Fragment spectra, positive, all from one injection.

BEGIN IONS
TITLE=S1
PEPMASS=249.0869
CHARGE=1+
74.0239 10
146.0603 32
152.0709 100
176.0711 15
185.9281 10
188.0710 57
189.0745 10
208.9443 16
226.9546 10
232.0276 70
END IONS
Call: Ion C12H13N2O4+, likely [M+H]+ of C12H12N2O4; structure open. Elutes at 1.7 min.
Chance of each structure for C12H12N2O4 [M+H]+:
  45% 2-(carboxyamino)-3-(1H-indol-3-yl)propanoic acid, O=C(O)NC(Cc1c[nH]c2ccccc12)C(=O)O
  14% 3-(2-amino-2-carboxyethyl)indole-1-carboxylic acid, NC(Cc1cn(C(=O)O)c2ccccc12)C(=O)O
  41% none of these
Peaks:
  188.0710 C11H10NO2+ (loss of CH3NO2)
  176.0711 C10H10NO2+ (loss of C2H3NO2)
  152.0709 C8H10NO2+ (loss of C4H3NO2)
  146.0603 C9H8NO+
  74.0239 C2H4NO2+

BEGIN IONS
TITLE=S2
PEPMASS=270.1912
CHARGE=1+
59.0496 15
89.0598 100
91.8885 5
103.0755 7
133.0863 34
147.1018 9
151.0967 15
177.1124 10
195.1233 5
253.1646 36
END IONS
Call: Ion C11H28NO6+, likely [M+NH4]+ of C11H24O6; structure open. Likely class: Organooxygen compounds. Elutes at 1.9 min.
Chance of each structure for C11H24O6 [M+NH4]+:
  10% CC(CO)OCCOCCOCCOCCO (in silico)
  10% CC(O)COCCOCCOCCOCCO
  7% 2,5,8,11,14-Pentaoxahexadecan-16-ol, COCCOCCOCCOCCOCCO
  73% none of these
Peaks:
  253.1646 C11H25O6+ (loss of NH3)
  195.1233 C8H19O5+ (loss of C3H9NO)
  177.1124 C8H17O4+ (loss of C3H11NO2)
  151.0967 C6H15O4+
  147.1018 C7H15O3+
  133.0863 C6H13O3+
  103.0755 C5H11O2+
  89.0598 C4H9O2+
  59.0496 C3H7O+

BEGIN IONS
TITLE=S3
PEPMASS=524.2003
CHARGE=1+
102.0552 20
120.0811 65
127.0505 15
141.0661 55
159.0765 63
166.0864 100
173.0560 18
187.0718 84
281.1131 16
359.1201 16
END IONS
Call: Ion C22H30N5O10+, likely [M+H]+ of C22H29N5O10; structure open. Likely class: Polypeptides. Elutes at 1.9 min.
Peaks:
  359.1201 C13H19N4O8+
  281.1131 C13H17N2O5+
  187.0718 C7H11N2O4+
  173.0560 C6H9N2O4+
  166.0864 C9H12NO2+
  159.0765 C6H11N2O3+
  141.0661 C6H9N2O2+
  127.0505 C5H7N2O2+
  120.0811 C8H10N+
  102.0552 C4H8NO2+

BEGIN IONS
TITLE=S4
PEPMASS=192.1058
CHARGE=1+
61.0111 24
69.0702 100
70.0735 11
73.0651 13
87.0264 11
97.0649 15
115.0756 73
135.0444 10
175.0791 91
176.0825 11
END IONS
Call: The ion is C8H18NO2S+. Elutes at 1.9 min.
Peaks:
  175.0791 C8H15O2S+ (loss of NH3)
  115.0756 C6H11O2+ (loss of C2H7NS)
  97.0649 C6H9O+ (loss of C2H9NOS)
  87.0264 C4H7S+
  73.0651 C4H9O+
  69.0702 C5H9+
  61.0111 C2H5S+

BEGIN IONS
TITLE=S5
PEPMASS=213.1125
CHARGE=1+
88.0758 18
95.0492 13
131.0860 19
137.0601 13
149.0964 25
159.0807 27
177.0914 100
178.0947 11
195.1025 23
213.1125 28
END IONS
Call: The ion is C11H17O4+. Elutes at 2.1 min.
Peaks:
  213.1125 precursor
  195.1025 C11H15O3+ (loss of H2O)
  177.0914 C11H13O2+ (loss of 2 H2O)
  159.0807 C11H11O+ (loss of 3 H2O)
  149.0964 C10H13O+ (loss of CH2O2 + H2O)
  137.0601 C8H9O2+ (loss of C3H8O2)
  131.0860 C10H11+ (loss of CH6O4)
  95.0492 C6H7O+

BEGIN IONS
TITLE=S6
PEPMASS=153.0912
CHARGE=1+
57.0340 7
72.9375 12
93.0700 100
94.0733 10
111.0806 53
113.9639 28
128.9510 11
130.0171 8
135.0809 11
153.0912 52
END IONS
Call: The ion is C9H13O2+. Elutes at 2.1 min.
Peaks:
  153.0912 precursor
  135.0809 C9H11O+ (loss of H2O)
  111.0806 C7H11O+ (loss of C2H2O)
  93.0700 C7H9+ (loss of C2H4O2)
  57.0340 C3H5O+ (loss of C6H8O)

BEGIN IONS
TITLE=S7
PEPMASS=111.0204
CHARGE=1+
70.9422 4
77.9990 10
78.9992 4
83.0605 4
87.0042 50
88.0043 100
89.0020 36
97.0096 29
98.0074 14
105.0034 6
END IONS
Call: Not annotated. Elutes at 2.2 min.

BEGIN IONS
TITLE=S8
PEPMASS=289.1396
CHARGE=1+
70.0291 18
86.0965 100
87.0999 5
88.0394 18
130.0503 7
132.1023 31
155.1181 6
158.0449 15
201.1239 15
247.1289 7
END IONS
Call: Ion C12H21N2O6+, likely [M+H]+ of C12H20N2O6; structure open. Likely class: Carboxylic acids and derivatives. Elutes at 2.3 min.
Peaks:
  247.1289 C10H19N2O5+ (loss of C2H2O)
  201.1239 C9H17N2O3+ (loss of C3H4O3)
  158.0449 C6H8NO4+
  155.1181 C8H15N2O+
  132.1023 C6H14NO2+
  130.0503 C5H8NO3+
  88.0394 C3H6NO2+
  86.0965 C5H12N+
  70.0291 C3H4NO+

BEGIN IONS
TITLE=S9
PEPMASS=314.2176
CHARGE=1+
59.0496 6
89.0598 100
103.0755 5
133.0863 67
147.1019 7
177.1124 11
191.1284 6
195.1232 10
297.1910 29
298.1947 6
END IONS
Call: Ion C13H32NO7+, likely [M+NH4]+ of C13H28O7; structure open. Likely class: Organooxygen compounds. Elutes at 2.3 min.
Chance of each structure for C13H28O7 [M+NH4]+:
  30% hexaethylene glycol monomethyl ether, COCCOCCOCCOCCOCCOCCO
  25% OCCCOCCOCCOCCOCCOCCO
  7% CC(O)COCCOCCOCCOCCOCCO
  38% none of these
Peaks:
  297.1910 C13H29O7+ (loss of NH3)
  195.1232 C8H19O5+
  147.1019 C7H15O3+
  133.0863 C6H13O3+
  103.0755 C5H11O2+
  89.0598 C4H9O2+
  59.0496 C3H7O+

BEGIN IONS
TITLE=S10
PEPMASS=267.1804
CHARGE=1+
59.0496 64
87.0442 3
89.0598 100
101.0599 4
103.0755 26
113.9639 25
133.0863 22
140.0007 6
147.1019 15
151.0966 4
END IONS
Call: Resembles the [M+H]+ spectrum of 2,5,8,11,14-Pentaoxahexadecan-16-ol (COCCOCCOCCOCCOCCO, m/z 253.1646); the precursor differs by +CH2. 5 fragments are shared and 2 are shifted. That gives C12H26O6 ([M+H]+). The scaffold is a hypothesis. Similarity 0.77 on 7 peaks. Elutes at 2.3 min.
Peaks:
  147.1019 C7H15O3+
  133.0863 C6H13O3+
  103.0755 C5H11O2+
  101.0599 C5H9O2+
  89.0598 C4H9O2+
  87.0442 C4H7O2+
  59.0496 C3H7O+

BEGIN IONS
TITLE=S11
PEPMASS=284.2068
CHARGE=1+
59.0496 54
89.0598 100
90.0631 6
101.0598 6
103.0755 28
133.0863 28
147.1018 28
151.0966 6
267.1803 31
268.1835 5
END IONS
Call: Ion C12H30NO6+, likely [M+NH4]+ of C12H26O6; structure open. Likely class: Organooxygen compounds. Elutes at 2.3 min.
Chance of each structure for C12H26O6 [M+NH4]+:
  5% CC(CO)OCC(C)OCCOCCOCCO (in silico)
  5% CC(O)COC(C)COCCOCCOCCO (in silico)
  3% COCCOCCOCCOCCOC(C)CO
  87% none of these
Peaks:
  267.1803 C12H27O6+ (loss of NH3)
  151.0966 C6H15O4+
  147.1018 C7H15O3+
  133.0863 C6H13O3+
  103.0755 C5H11O2+
  101.0598 C5H9O2+
  89.0598 C4H9O2+
  59.0496 C3H7O+

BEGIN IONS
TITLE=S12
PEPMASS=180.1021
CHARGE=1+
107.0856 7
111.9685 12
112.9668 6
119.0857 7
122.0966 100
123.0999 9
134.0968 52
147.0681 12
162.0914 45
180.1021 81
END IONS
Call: Ion C10H14NO2+, likely [M+H]+ of C10H13NO2; structure open. Likely class: Benzene and substituted derivatives. Elutes at 2.3 min.
Peaks:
  180.1021 precursor
  162.0914 C10H12NO+ (loss of H2O)
  147.0681 C9H9NO+•
  134.0968 C9H12N+ (loss of CH2O2)
  122.0966 C8H12N+ (loss of C2H2O2)
  119.0857 C9H11+ (loss of CH3NO2)
  107.0856 C8H11+ (loss of C2H3NO2)

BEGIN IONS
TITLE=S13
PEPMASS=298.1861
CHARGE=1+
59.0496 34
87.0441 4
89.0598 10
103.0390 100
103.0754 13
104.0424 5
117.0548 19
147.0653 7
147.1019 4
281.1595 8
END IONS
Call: Ion C12H28NO7+, likely [M+NH4]+ of C12H24O7; structure open. Likely class: Carboxylic acids and derivatives. Elutes at 2.4 min.
Chance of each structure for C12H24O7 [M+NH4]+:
  25% COCCOCCOCCOCCOCC(=O)OC
  7% COCCOCCOCCOCC(=O)OCCOC (in silico)
  68% none of these
Peaks:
  281.1595 C12H25O7+ (loss of NH3)
  147.0653 C6H11O4+
  117.0548 C5H9O3+
  103.0754 C5H11O2+
  103.0390 C4H7O3+
  89.0598 C4H9O2+
  87.0441 C4H7O2+
  59.0496 C3H7O+

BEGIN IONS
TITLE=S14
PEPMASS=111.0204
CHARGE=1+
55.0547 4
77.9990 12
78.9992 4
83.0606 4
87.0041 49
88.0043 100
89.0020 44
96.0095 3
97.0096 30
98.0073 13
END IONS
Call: Unassigned. Elutes at 2.4 min.

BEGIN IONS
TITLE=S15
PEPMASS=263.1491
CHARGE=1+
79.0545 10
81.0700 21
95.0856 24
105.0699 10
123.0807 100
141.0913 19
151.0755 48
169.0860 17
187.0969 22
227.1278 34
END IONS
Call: Ion C12H23O6+, likely [M+H]+ of C12H22O6; structure open. Elutes at 2.5 min.
Peaks:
  227.1278 C12H19O4+ (loss of 2 H2O)
  187.0969 C9H15O4+ (loss of C3H8O2)
  169.0860 C9H13O3+ (loss of C3H10O3)
  151.0755 C9H11O2+
  141.0913 C8H13O2+
  123.0807 C8H11O+
  105.0699 C8H9+
  95.0856 C7H11+
  81.0700 C6H9+
  79.0545 C6H7+

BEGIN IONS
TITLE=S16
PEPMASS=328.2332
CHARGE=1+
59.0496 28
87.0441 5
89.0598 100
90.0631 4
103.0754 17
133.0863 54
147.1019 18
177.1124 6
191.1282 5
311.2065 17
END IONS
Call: Ion C14H34NO7+, likely [M+NH4]+ of C14H30O7; structure open. Likely class: Organooxygen compounds. Elutes at 2.5 min.
Chance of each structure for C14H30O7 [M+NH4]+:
  10% OCCCOCCOCCOCCOCCOCCCO
  5% OCCCOCCCOCCOCCOCCOCCO (in silico)
  4% CC(O)COC(C)COCCOCCOCCOCCO (in silico)
  81% none of these
Peaks:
  311.2065 C14H31O7+ (loss of NH3)
  177.1124 C8H17O4+
  147.1019 C7H15O3+
  133.0863 C6H13O3+
  103.0754 C5H11O2+
  89.0598 C4H9O2+
  87.0441 C4H7O2+
  59.0496 C3H7O+

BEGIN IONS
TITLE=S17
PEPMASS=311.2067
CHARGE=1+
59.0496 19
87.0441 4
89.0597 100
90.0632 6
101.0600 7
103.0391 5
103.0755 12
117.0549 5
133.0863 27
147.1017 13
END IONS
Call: Ion C14H31O7+, likely [M+H]+ of C14H30O7; structure open. Likely class: Organooxygen compounds. Elutes at 2.5 min.
Chance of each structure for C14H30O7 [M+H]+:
  8% CC(O)COC(C)COCCOCCOCCOCCO (in silico)
  7% CC(CO)OCC(C)OCCOCCOCCOCCO (in silico)
  3% CC(O)COCCOCCOCCOCCOCC(C)O (in silico)
  82% none of these
Peaks:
  147.1017 C7H15O3+
  133.0863 C6H13O3+
  117.0549 C5H9O3+
  103.0755 C5H11O2+
  103.0391 C4H7O3+
  101.0600 C5H9O2+
  89.0597 C4H9O2+
  87.0441 C4H7O2+
  59.0496 C3H7O+

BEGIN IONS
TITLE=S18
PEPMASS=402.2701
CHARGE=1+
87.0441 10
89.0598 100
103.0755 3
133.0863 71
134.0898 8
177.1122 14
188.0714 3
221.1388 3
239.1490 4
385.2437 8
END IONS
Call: Ion C17H40NO9+, likely [M+NH4]+ of C17H36O9; structure open. Likely class: Organooxygen compounds. Elutes at 2.5 min.
Chance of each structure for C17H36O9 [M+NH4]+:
  23% COCCOCCOCCOCCOCCOCCOCCOCCO
  6% OCCOCCOCCOCCCOCCOCCOCCOCCO (in silico)
  3% OCCOCCOCCCOCCOCCOCCOCCOCCO (in silico)
  68% none of these
Peaks:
  385.2437 C17H37O9+ (loss of NH3)
  239.1490 C10H23O6+
  177.1122 C8H17O4+
  133.0863 C6H13O3+
  89.0598 C4H9O2+
  87.0441 C4H7O2+

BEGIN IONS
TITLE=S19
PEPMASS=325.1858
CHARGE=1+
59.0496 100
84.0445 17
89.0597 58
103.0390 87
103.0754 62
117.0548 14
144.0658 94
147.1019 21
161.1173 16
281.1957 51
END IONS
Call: The ion is C14H29O8+. Elutes at 2.6 min.
Chance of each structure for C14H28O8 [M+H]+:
  15% COCCOCCOCCOCCOCCOCCC(=O)O
  5% COCCOCCOCCCOCCOCCOCC(=O)O
  4% formylmethyl hexaethylene glycol, O=CCOCCOCCOCCOCCOCCOCCO
  76% none of these
Peaks:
  281.1957 C13H29O6+ (loss of CO2)
  161.1173 C8H17O3+
  147.1019 C7H15O3+
  117.0548 C5H9O3+
  103.0754 C5H11O2+
  103.0390 C4H7O3+
  89.0597 C4H9O2+
  59.0496 C3H7O+

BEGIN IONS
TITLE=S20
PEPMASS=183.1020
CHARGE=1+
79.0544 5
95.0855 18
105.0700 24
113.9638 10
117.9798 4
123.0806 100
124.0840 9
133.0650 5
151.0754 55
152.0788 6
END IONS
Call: The ion is C10H15O3+. Possibly formed in the source. Elutes at 2.6 min.
Peaks:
  151.0754 C9H11O2+ (loss of CH4O)
  133.0650 C9H9O+ (loss of CH6O2)
  123.0806 C8H11O+ (loss of C2H4O2)
  105.0700 C8H9+ (loss of C2H6O3)
  95.0855 C7H11+ (loss of C3H4O3)
  79.0544 C6H7+

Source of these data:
Species: Homo sapiens
MS platform: Q Exactive
Study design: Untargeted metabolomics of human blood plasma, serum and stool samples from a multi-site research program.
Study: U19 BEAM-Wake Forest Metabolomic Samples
